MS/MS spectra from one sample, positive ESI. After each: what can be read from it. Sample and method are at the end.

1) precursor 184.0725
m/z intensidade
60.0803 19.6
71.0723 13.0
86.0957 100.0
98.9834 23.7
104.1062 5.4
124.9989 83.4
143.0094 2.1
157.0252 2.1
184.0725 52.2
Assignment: Composition C5H15NO4P+; not identified further. May be an in-source fragment. RT 866 s.
Assigned peaks: 184.0725 C5H15NO4P+ precursor; 124.9989 C2H6O4P+; 104.1062 C5H14NO+; 98.9834 H4O4P+; 86.0957 C5H12N+; 60.0803 C3H10N+

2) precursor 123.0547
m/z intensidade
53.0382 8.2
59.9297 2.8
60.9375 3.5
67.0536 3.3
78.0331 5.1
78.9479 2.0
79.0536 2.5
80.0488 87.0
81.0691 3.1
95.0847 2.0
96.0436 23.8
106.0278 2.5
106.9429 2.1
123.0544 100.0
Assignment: [M+H]+, C6H6N2O, NC(=O)c1cccnc1, Nicotinamide [level 2]. Belongs to Organoheterocyclic compounds > Pyridines and derivatives. RT 866 s.
Assigned peaks: 123.0544 C6H7N2O+ precursor; 106.0278 C6H4NO+; 96.0436 C5H6NO+; 80.0488 C5H6N+; 78.0331 C5H4N+; 53.0382 C4H5+

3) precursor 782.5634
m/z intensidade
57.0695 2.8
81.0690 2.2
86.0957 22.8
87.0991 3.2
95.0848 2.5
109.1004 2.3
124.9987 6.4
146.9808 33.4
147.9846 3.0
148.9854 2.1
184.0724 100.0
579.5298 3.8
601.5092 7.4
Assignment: Composition C42H82NNaO8P+; not identified further. Likely class: Glycerophospholipids. RT 866 s.
Assigned peaks: 146.9808 C2H5NaO4P+; 86.0957 C5H12N+

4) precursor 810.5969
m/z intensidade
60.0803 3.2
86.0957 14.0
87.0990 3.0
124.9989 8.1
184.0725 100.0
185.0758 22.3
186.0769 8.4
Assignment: Lipid: PC 38:4 (C46H84NO8P, [M+H]+). Only the total of carbons and double bonds is known. RT 865 s.
Assigned peaks: 184.0725 C5H15NO4P+; 124.9989 C2H6O4P+; 86.0957 C5H12N+

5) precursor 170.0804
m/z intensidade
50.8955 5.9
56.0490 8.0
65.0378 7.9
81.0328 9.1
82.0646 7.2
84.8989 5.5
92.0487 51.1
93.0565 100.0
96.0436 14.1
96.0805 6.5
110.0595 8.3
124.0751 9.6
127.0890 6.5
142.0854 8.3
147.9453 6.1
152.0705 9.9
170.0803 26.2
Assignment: Composition C8H12NO3+; not identified further. RT 866 s.
Assigned peaks: 170.0803 C8H12NO3+ precursor; 142.0854 C7H12NO2+; 124.0751 C7H10NO+; 110.0595 C6H8NO+; 96.0805 C6H10N+; 96.0436 C5H6NO+; 93.0565 C6H7N+•; 92.0487 C6H6N+; 82.0646 C5H8N+; 81.0328 C5H5O+; 65.0378 C5H5+; 56.0490 C3H6N+

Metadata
Mass spectrometer: Orbitrap Fusion Lumos
Study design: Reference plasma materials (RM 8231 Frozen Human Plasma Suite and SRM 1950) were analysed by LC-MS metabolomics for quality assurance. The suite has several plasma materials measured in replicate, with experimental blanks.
Method: C18 HSS T3, positive mode
Run type: blank
Data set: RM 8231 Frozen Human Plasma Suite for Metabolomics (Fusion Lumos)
